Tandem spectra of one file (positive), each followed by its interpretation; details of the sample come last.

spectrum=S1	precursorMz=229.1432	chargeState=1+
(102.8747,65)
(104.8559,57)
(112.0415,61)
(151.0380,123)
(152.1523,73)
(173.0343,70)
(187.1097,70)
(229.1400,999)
No annotation. RT = 6.1 min

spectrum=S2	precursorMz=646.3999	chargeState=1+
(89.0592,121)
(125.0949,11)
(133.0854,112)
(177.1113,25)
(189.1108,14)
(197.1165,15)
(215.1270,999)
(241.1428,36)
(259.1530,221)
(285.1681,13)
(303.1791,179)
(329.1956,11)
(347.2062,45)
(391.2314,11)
Ion C29H60NO14+, likely [M+NH4]+ of C29H56O14; structure open. (p = 0.99). RT = 6.0 min.
Possible structures for C29H56O14 [M+NH4]+ (probability): O=C(O)CCCCCCCC(=O)OCCOCCOCCOCCOCCOCCOCCOCCOCCOCCO (in silico) 0.16; none of these 0.84
Fragment ions: 89.0592 = C4H9O2+; 133.0854 = C6H13O3+; 215.1270 = C11H19O4+; 259.1530 = C13H23O5+; 303.1791 = C15H27O6+; 347.2062 = C17H31O7+

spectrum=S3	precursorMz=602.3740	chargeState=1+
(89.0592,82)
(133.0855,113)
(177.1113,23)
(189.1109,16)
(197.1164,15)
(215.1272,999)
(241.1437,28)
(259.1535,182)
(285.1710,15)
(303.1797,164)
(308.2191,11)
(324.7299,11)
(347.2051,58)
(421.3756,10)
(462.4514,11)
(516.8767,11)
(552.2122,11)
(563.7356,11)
Ion C27H56NO13+, likely [M+NH4]+ of C27H52O13; structure open. (p = 0.97). RT = 6.0 min.
Possible structures for C27H52O13 [M+NH4]+ (probability): O=C(O)CCCCCCCC(=O)OCCOCCOCCOCCOCCOCCOCCOCCOCCO (in silico) 0.15; O=C(CCCCCCCC(=O)OCCOCCOCCOCCOCCO)OCCOCCOCCOCCO (in silico) 0.07; none of these 0.78
Fragment ions: 89.0592 = C4H9O2+; 133.0855 = C6H13O3+; 215.1272 = C11H19O4+; 259.1535 = C13H23O5+; 303.1797 = C15H27O6+

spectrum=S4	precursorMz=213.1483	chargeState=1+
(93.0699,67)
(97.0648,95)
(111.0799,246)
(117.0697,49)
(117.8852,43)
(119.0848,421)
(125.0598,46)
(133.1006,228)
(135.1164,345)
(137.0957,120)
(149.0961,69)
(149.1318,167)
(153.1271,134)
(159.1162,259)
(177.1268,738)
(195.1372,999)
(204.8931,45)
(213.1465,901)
Ion C12H21O3+, likely [M+H]+ of C12H20O3; structure open. (p = 0.85). RT = 6.3 min.
Fragment ions: 93.0699 = C7H9+; 97.0648 = C6H9O+; 111.0799 = C7H11O+; 117.0697 = C9H9+; 119.0848 = C9H11+; 125.0598 = C7H9O2+; 133.1006 = C10H13+; 135.1164 = C10H15+; 137.0957 = C9H13O+; 149.0961 = C10H13O+; 149.1318 = C11H17+; 153.1271 = C10H17O+; 159.1162 = C12H15+; 177.1268 = C12H17O+; 195.1372 = C12H19O2+; 213.1465 = precursor

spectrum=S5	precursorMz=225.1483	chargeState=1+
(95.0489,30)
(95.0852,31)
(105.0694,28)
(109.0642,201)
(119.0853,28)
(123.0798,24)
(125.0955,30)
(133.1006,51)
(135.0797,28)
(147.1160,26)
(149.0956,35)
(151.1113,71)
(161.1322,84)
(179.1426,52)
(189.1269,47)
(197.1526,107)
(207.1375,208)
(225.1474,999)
The ion is C13H21O3+. (p = 0.99). RT = 6.0 min.
Fragment ions: 95.0489 = C6H7O+; 95.0852 = C7H11+; 105.0694 = C8H9+; 109.0642 = C7H9O+; 119.0853 = C9H11+; 123.0798 = C8H11O+; 125.0955 = C8H13O+; 133.1006 = C10H13+; 135.0797 = C9H11O+; 147.1160 = C11H15+; 149.0956 = C10H13O+; 151.1113 = C10H15O+; 161.1322 = C12H17+; 179.1426 = C12H19O+; 189.1269 = C13H17O+; 197.1526 = C12H21O2+; 207.1375 = C13H19O2+; 225.1474 = precursor

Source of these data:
MS platform: Q Exactive
Run details: run type: blank
Dataset: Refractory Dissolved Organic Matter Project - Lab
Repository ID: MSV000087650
